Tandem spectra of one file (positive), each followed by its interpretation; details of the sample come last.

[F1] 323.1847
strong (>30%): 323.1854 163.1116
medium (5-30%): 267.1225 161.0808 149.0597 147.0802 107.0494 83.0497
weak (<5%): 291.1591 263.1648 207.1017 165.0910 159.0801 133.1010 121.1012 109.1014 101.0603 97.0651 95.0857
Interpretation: Best ion formula, uncertain: C18H27O5+. Observed at 9.0 min.
Peak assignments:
- 83.0497 C5H7O+
- 97.0651 C6H9O+
- 101.0603 C5H9O2+
- 107.0494 C7H7O+
- 147.0802 C10H11O+
- 149.0597 C9H9O2+
- 161.0808 C7H13O4+
- 163.1116 C11H15O+
- 267.1225 C14H19O5+ loss of C4H8
- 323.1854 precursor

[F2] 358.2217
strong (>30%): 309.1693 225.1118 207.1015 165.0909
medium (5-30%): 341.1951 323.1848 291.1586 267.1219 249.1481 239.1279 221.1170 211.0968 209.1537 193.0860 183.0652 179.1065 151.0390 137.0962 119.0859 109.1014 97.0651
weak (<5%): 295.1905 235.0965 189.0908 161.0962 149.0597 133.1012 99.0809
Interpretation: Likely formula C18H28O6 ([M+NH4]+, ion C18H32NO6+). Observed at 9.0 min.
Peak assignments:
- 97.0651 C6H9O+
- 109.1014 C8H13+
- 119.0859 C9H11+
- 137.0962 C9H13O+
- 151.0390 C8H7O3+
- 161.0962 C11H13O+
- 165.0909 C10H13O2+
- 179.1065 C11H15O2+
- 183.0652 C9H11O4+
- 189.0908 C12H13O2+
- 193.0860 C11H13O3+
- 209.1537 C13H21O2+
- 211.0968 C11H15O4+
- 225.1118 C12H17O4+
- 239.1279 C13H19O4+
- 249.1481 C15H21O3+
- 295.1905 C17H27O4+ loss of CH5NO2

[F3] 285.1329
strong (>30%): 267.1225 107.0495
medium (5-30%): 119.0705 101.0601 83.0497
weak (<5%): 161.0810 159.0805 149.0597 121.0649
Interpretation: The ion is C14H21O6+. Likely class: Fatty Acyls. Observed at 9.0 min.
Peak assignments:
- 83.0497 C5H7O+
- 101.0601 C5H9O2+
- 107.0495 C7H7O+
- 119.0705 C5H11O3+
- 159.0805 C11H11O+
- 267.1225 C14H19O5+ loss of H2O

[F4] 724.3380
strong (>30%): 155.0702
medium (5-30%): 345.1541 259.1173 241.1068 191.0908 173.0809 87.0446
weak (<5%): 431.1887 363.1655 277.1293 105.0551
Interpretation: Likely formula C32H50O17 ([M+NH4]+, ion C32H54NO17+). Likely class: Carboxylic acids and derivatives. Observed at 9.0 min.
Ranked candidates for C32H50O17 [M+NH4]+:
- 24% CC(O)CC(=O)OC(C)CC(=O)OC(C)CC(=O)OC(C)CC(=O)OC(C)CC(=O)OC(C)CC(=O)OC(C)CC(=O)OC(C)CC(=O)O (in silico)
- 76% other
Peak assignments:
- 87.0446 C4H7O2+
- 155.0702 C8H11O3+
- 173.0809 C8H13O4+
- 191.0908 C8H15O5+
- 241.1068 C12H17O5+
- 259.1173 C12H19O6+
- 277.1293 C12H21O7+
- 345.1541 C16H25O8+

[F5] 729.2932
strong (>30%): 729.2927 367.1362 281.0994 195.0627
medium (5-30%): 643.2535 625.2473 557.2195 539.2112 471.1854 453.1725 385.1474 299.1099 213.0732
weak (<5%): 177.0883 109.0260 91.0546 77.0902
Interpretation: Likely formula C32H50O17 ([M+Na]+, ion C32H50NaO17+). Likely class: Carboxylic acids and derivatives. Observed at 9.1 min.
Ranked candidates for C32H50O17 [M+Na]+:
- 23% CC(O)CC(=O)OC(C)CC(=O)OC(C)CC(=O)OC(C)CC(=O)OC(C)CC(=O)OC(C)CC(=O)OC(C)CC(=O)OC(C)CC(=O)O (in silico)
- 77% other
Peak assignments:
- 195.0627 C8H12NaO4+
- 213.0732 C8H14NaO5+
- 281.0994 C12H18NaO6+
- 299.1099 C12H20NaO7+
- 367.1362 C16H24NaO8+
- 385.1474 C16H26NaO9+
- 471.1854 C20H32NaO11+
- 539.2112 C24H36NaO12+
- 625.2473 C28H42NaO14+
- 729.2927 precursor

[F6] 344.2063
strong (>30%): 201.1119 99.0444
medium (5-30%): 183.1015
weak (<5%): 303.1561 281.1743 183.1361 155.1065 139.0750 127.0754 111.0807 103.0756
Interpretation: The ion is C17H30NO6+. Observed at 9.1 min.
Peak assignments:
- 99.0444 C5H7O2+
- 127.0754 C7H11O2+
- 139.0750 C8H11O2+
- 155.1065 C9H15O2+
- 183.1015 C10H15O3+
- 201.1119 C10H17O4+

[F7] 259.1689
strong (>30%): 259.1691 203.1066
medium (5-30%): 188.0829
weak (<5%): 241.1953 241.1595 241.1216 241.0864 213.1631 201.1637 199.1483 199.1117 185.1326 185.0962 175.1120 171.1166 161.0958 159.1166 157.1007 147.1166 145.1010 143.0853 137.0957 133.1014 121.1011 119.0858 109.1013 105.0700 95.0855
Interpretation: The ion is C17H23O2+. Observed at 9.2 min.
Peak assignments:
- 95.0855 C7H11+
- 105.0700 C8H9+
- 109.1013 C8H13+
- 119.0858 C9H11+
- 133.1014 C10H13+
- 145.1010 C11H13+
- 147.1166 C11H15+
- 157.1007 C12H13+
- 159.1166 C12H15+
- 161.0958 C11H13O+ loss of C6H10O
- 171.1166 C13H15+ loss of C4H8O2
- 175.1120 C12H15O+ loss of C5H8O
- 185.0962 C13H13O+ loss of C4H10O
- 188.0829 C12H12O2+•
- 199.1117 C14H15O+ loss of C3H8O
- 199.1483 C15H19+ loss of C2H4O2
- 201.1637 C15H21+ loss of C2H2O2
- 203.1066 C13H15O2+ loss of C4H8
- 259.1691 precursor

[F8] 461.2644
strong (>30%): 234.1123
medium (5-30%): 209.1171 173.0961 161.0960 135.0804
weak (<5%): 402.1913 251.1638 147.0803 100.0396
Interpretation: Likely formula C25H33NO6 ([M+NH4]+, ion C25H37N2O6+). Likely class: Benzene and substituted derivatives. Observed at 9.2 min.
Ranked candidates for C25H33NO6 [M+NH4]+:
- 20% CC(C)OCC(O)COc1ccc(C(C)(C)c2ccc(OCC3CNC(=O)O3)cc2)cc1 (in silico)
- 80% other
Peak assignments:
- 161.0960 C11H13O+
- 173.0961 C12H13O+
- 209.1171 C12H17O3+
- 234.1123 C13H16NO3+

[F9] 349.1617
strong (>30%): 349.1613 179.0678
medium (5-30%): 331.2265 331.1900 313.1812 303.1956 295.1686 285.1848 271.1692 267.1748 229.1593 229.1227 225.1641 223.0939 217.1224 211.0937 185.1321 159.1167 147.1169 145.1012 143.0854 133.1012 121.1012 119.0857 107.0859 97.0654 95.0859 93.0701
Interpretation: The ion is C17H26NaO6+. Observed at 9.2 min.
Peak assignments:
- 93.0701 C7H9+
- 95.0859 C7H11+
- 97.0654 C6H9O+
- 107.0859 C8H11+
- 119.0857 C9H11+
- 121.1012 C9H13+
- 133.1012 C10H13+
- 143.0854 C11H11+
- 145.1012 C11H13+
- 147.1169 C11H15+
- 159.1167 C12H15+
- 179.0678 C8H12NaO3+
- 185.1321 C14H17+
- 211.0937 C9H16NaO4+
- 217.1224 C14H17O2+
- 223.0939 C10H16NaO4+
- 229.1227 C15H17O2+
- 229.1593 C16H21O+
- 349.1613 precursor

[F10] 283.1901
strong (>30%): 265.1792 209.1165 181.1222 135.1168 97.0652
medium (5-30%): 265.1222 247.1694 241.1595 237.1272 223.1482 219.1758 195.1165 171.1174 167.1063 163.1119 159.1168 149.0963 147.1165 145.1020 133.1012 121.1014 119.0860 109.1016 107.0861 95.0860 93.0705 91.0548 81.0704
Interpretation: The ion is C16H27O4+. Observed at 9.2 min.
Peak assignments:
- 81.0704 C6H9+
- 91.0548 C7H7+
- 93.0705 C7H9+
- 95.0860 C7H11+
- 97.0652 C6H9O+
- 107.0861 C8H11+
- 109.1016 C8H13+
- 119.0860 C9H11+
- 121.1014 C9H13+
- 133.1012 C10H13+
- 135.1168 C10H15+
- 145.1020 C11H13+
- 147.1165 C11H15+
- 149.0963 C10H13O+
- 163.1119 C11H15O+
- 167.1063 C10H15O2+
- 171.1174 C13H15+
- 181.1222 C11H17O2+
- 195.1165 C15H15+ loss of CH12O4
- 219.1758 C15H23O+ loss of CH2O2 + H2O
- 247.1694 C16H23O2+ loss of 2 H2O

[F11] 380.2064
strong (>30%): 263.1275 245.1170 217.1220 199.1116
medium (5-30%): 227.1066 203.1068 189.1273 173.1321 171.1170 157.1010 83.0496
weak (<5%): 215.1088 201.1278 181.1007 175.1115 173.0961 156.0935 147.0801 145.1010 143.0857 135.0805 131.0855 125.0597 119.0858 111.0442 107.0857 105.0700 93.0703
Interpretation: Likely formula C20H26O6 ([M+NH4]+, ion C20H30NO6+). Likely class: Prenol lipids. Observed at 9.2 min.
Peak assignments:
- 83.0496 C5H7O+
- 107.0857 C8H11+
- 147.0801 C10H11O+
- 157.1010 C12H13+
- 171.1170 C13H15+
- 173.1321 C13H17+
- 175.1115 C12H15O+
- 189.1273 C13H17O+
- 199.1116 C14H15O+
- 203.1068 C13H15O2+
- 217.1220 C14H17O2+
- 245.1170 C15H17O3+
- 263.1275 C15H19O4+

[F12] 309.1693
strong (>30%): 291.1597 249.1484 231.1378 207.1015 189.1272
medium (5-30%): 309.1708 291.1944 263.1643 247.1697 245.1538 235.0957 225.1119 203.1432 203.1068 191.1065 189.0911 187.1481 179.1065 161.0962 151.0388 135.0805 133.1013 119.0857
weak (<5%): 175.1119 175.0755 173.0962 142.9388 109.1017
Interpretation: The ion is C17H25O5+. Observed at 9.2 min.
Peak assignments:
- 119.0857 C9H11+
- 133.1013 C10H13+
- 151.0388 C8H7O3+
- 161.0962 C11H13O+
- 175.1119 C12H15O+
- 179.1065 C11H15O2+
- 187.1481 C14H19+
- 189.0911 C12H13O2+
- 189.1272 C13H17O+
- 191.1065 C12H15O2+
- 203.1068 C13H15O2+
- 203.1432 C14H19O+
- 207.1015 C12H15O3+
- 225.1119 C12H17O4+ loss of C5H8O
- 231.1378 C15H19O2+ loss of C2H6O3
- 245.1538 C16H21O2+ loss of CH2O2 + H2O
- 247.1697 C16H23O2+ loss of CH2O3
- 249.1484 C15H21O3+ loss of C2H4O2
- 263.1643 C16H23O3+ loss of CH2O2
- 291.1597 C17H23O4+ loss of H2O
- 309.1708 precursor

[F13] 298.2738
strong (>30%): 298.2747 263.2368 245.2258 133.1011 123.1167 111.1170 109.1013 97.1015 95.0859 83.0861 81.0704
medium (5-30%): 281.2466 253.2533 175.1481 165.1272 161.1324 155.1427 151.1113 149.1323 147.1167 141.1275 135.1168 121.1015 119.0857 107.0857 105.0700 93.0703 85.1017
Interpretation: The ion is C18H36NO2+. Likely class: Fatty Acyls. Observed at 9.3 min.
Peak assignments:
- 81.0704 C6H9+
- 83.0861 C6H11+
- 85.1017 C6H13+
- 93.0703 C7H9+
- 95.0859 C7H11+
- 97.1015 C7H13+
- 105.0700 C8H9+
- 107.0857 C8H11+
- 109.1013 C8H13+
- 111.1170 C8H15+
- 119.0857 C9H11+
- 121.1015 C9H13+
- 123.1167 C9H15+
- 133.1011 C10H13+
- 135.1168 C10H15+
- 141.1275 C9H17O+
- 147.1167 C11H15+
- 149.1323 C11H17+
- 151.1113 C10H15O+
- 155.1427 C10H19O+
- 161.1324 C12H17+
- 253.2533 C17H33O+ loss of CH3NO
- 263.2368 C18H31O+ loss of H2O + NH3
- 298.2747 precursor

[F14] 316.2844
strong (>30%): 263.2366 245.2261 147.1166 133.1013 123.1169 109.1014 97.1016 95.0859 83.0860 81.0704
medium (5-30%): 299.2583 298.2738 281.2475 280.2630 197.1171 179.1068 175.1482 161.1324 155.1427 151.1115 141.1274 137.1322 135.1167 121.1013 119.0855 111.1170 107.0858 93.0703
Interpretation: The ion is C18H38NO3+. Observed at 9.3 min.
Peak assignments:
- 81.0704 C6H9+
- 83.0860 C6H11+
- 93.0703 C7H9+
- 95.0859 C7H11+
- 97.1016 C7H13+
- 107.0858 C8H11+
- 109.1014 C8H13+
- 111.1170 C8H15+
- 119.0855 C9H11+
- 121.1013 C9H13+
- 123.1169 C9H15+
- 133.1013 C10H13+
- 135.1167 C10H15+
- 137.1322 C10H17+
- 141.1274 C9H17O+
- 147.1166 C11H15+
- 151.1115 C10H15O+
- 155.1427 C10H19O+
- 161.1324 C12H17+
- 245.2261 C18H29+ loss of H9NO3
- 263.2366 C18H31O+ loss of 2 H2O + NH3
- 281.2475 C18H33O2+ loss of H2O + NH3
- 298.2738 C18H36NO2+ loss of H2O
- 299.2583 C18H35O3+ loss of NH3

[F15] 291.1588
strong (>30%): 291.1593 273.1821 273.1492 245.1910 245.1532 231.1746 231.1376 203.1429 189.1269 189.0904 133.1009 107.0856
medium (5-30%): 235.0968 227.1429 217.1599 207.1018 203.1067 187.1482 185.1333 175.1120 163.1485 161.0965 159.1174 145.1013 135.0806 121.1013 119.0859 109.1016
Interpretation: The ion is C17H23O4+. Observed at 9.3 min.
Peak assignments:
- 107.0856 C8H11+
- 109.1016 C8H13+
- 119.0859 C9H11+
- 121.1013 C9H13+
- 133.1009 C10H13+
- 145.1013 C11H13+
- 159.1174 C12H15+
- 161.0965 C11H13O+
- 163.1485 C12H19+
- 175.1120 C12H15O+
- 185.1333 C14H17+
- 187.1482 C14H19+
- 189.1269 C13H17O+
- 203.1067 C13H15O2+ loss of C4H8O2
- 203.1429 C14H19O+ loss of C3H4O3
- 207.1018 C12H15O3+ loss of C5H8O
- 217.1599 C15H21O+ loss of C2H2O3
- 227.1429 C16H19O+ loss of CH2O2 + H2O
- 231.1376 C15H19O2+ loss of C2H4O2
- 235.0968 C13H15O4+ loss of C4H8
- 245.1532 C16H21O2+ loss of CH2O2
- 273.1492 C17H21O3+ loss of H2O
- 291.1593 precursor

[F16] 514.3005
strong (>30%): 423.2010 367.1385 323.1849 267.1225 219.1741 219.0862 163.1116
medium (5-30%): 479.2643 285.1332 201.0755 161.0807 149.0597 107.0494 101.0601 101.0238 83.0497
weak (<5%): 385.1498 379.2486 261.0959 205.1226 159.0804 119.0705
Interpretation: Likely formula C26H40O9 ([M+NH4]+, ion C26H44NO9+). Likely class: Benzene and substituted derivatives. Observed at 9.3 min.
Ranked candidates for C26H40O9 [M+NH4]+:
- 17% CC(C)(C)c1cc(CCC(=O)OCC(CO)(CO)COC(=O)CCC(=O)O)cc(C(C)(C)C)c1O (in silico)
- 83% other
Peak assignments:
- 83.0497 C5H7O+
- 101.0238 C4H5O3+
- 101.0601 C5H9O2+
- 107.0494 C7H7O+
- 119.0705 C5H11O3+
- 149.0597 C9H9O2+
- 159.0804 C11H11O+
- 161.0807 C7H13O4+
- 163.1116 C11H15O+
- 201.0755 C9H13O5+
- 205.1226 C13H17O2+
- 219.0862 C9H15O6+
- 219.1741 C15H23O+
- 267.1225 C14H19O5+
- 285.1332 C14H21O6+
- 385.1498 C18H25O9+
- 479.2643 C26H39O8+ loss of H2O + NH3

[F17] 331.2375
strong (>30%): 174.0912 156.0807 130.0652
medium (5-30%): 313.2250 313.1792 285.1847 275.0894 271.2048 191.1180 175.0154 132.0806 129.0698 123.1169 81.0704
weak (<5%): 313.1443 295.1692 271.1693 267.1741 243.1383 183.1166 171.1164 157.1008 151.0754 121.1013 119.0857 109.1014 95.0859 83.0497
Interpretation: Best ion formula, uncertain: C20H31N2O2+. Observed at 9.3 min.
Peak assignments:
- 81.0704 C6H9+
- 123.1169 C9H15+
- 129.0698 C10H9+
- 130.0652 C9H8N+
- 132.0806 C9H10N+
- 151.0754 C9H11O2+
- 156.0807 C11H10N+
- 174.0912 C11H12NO+
- 191.1180 C11H15N2O+
- 243.1383 C16H19O2+ loss of C4H12N2
- 271.1693 C18H23O2+ loss of C2H8N2
- 285.1847 C19H25O2+ loss of CH6N2

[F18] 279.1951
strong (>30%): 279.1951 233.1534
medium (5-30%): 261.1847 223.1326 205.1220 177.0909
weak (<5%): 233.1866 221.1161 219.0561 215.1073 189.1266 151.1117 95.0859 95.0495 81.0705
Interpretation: The ion is C17H27O3+. Observed at 9.4 min.
Peak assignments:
- 151.1117 C10H15O+
- 177.0909 C11H13O2+
- 205.1220 C13H17O2+ loss of C4H10O
- 223.1326 C13H19O3+ loss of C4H8
- 233.1534 C15H21O2+ loss of C2H6O
- 261.1847 C17H25O2+ loss of H2O
- 279.1951 precursor

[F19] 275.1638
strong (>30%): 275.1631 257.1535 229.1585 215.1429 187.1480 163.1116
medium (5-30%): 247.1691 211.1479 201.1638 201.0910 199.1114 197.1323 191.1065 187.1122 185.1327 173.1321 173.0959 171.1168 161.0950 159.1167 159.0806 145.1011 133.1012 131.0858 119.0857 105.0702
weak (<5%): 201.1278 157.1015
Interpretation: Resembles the [M+H]+ spectrum of Terrecyclic Acid (C=C1C(=O)CC2C3CCC(C(=O)O)C12CC3(C)C, m/z 249.1485); the precursor differs by +C2H2. Formula C17H22O3, [M+H]+. Most simply C2H2 more (two carbons and a double bond), position undetermined. The scaffold is a hypothesis. Observed at 9.4 min.
Peak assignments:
- 105.0702 C8H9+
- 119.0857 C9H11+
- 131.0858 C10H11+
- 133.1012 C10H13+
- 145.1011 C11H13+
- 157.1015 C12H13+
- 159.0806 C11H11O+
- 159.1167 C12H15+
- 171.1168 C13H15+
- 173.0959 C12H13O+
- 173.1321 C13H17+
- 185.1327 C14H17+ loss of C3H6O3
- 187.1122 C13H15O+ loss of C4H8O2
- 187.1480 C14H19+ loss of C3H4O3
- 191.1065 C12H15O2+ loss of C5H8O
- 197.1323 C15H17+ loss of C2H6O3
- 199.1114 C14H15O+ loss of C3H8O2
- 201.0910 C13H13O2+ loss of C4H10O
- 201.1278 C14H17O+ loss of C3H6O2
- 201.1638 C15H21+ loss of C2H2O3
- 211.1479 C16H19+ loss of CH2O2 + H2O
- 215.1429 C15H19O+ loss of C2H4O2
- 229.1585 C16H21O+ loss of CH2O2
- 247.1691 C16H23O2+ loss of CO
- 257.1535 C17H21O2+ loss of H2O
- 275.1631 precursor

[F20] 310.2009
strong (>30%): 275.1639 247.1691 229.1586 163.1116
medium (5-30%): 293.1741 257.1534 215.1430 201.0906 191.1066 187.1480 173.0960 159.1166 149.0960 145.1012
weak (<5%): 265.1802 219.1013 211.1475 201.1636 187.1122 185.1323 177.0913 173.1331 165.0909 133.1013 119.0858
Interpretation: Likely formula C17H24O4 ([M+NH4]+, ion C17H28NO4+). Observed at 9.4 min.
Ranked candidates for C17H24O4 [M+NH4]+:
- 10% C=CCC1C(=O)OC2OC3(C)CCC4C(C)CCC1C24O3
- 90% other
Peak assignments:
- 145.1012 C11H13+
- 149.0960 C10H13O+
- 159.1166 C12H15+
- 163.1116 C11H15O+
- 187.1480 C14H19+
- 191.1066 C12H15O2+
- 201.1636 C15H21+
- 215.1430 C15H19O+ loss of C2H9NO3
- 229.1586 C16H21O+ loss of CH7NO3
- 247.1691 C16H23O2+ loss of CH5NO2
- 257.1534 C17H21O2+ loss of 2 H2O + NH3
- 275.1639 C17H23O3+ loss of H2O + NH3

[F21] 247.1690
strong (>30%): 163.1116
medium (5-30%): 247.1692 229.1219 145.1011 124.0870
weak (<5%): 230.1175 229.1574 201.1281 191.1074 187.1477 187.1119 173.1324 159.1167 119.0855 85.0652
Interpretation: The ion is C16H23O2+. Observed at 9.4 min.
Peak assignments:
- 145.1011 C11H13+
- 163.1116 C11H15O+ loss of C5H8O
- 247.1692 precursor

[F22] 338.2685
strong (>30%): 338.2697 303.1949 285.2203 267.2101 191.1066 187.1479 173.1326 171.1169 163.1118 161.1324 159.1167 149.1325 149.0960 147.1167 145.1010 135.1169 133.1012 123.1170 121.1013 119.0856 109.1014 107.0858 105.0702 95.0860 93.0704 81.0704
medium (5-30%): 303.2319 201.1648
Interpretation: Likely formula C20H32O3 ([M+NH4]+, ion C20H36NO3+). Observed at 9.4 min.
Peak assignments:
- 81.0704 C6H9+
- 93.0704 C7H9+
- 95.0860 C7H11+
- 105.0702 C8H9+
- 107.0858 C8H11+
- 109.1014 C8H13+
- 119.0856 C9H11+
- 121.1013 C9H13+
- 123.1170 C9H15+
- 133.1012 C10H13+
- 135.1169 C10H15+
- 145.1010 C11H13+
- 147.1167 C11H15+
- 149.0960 C10H13O+
- 149.1325 C11H17+
- 159.1167 C12H15+
- 161.1324 C12H17+
- 163.1118 C11H15O+
- 171.1169 C13H15+
- 173.1326 C13H17+
- 303.2319 C20H31O2+ loss of H2O + NH3
- 338.2697 precursor

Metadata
Source given for the study: environmental samples
Mass spectrometer: Q Exactive
Study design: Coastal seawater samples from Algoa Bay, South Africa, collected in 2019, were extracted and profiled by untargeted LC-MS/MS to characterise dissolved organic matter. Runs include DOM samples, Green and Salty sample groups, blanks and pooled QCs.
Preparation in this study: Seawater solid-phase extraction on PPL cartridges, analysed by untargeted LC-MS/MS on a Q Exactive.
Material: coastal sea water DOM
Extract: PPL solid-phase extraction
Title: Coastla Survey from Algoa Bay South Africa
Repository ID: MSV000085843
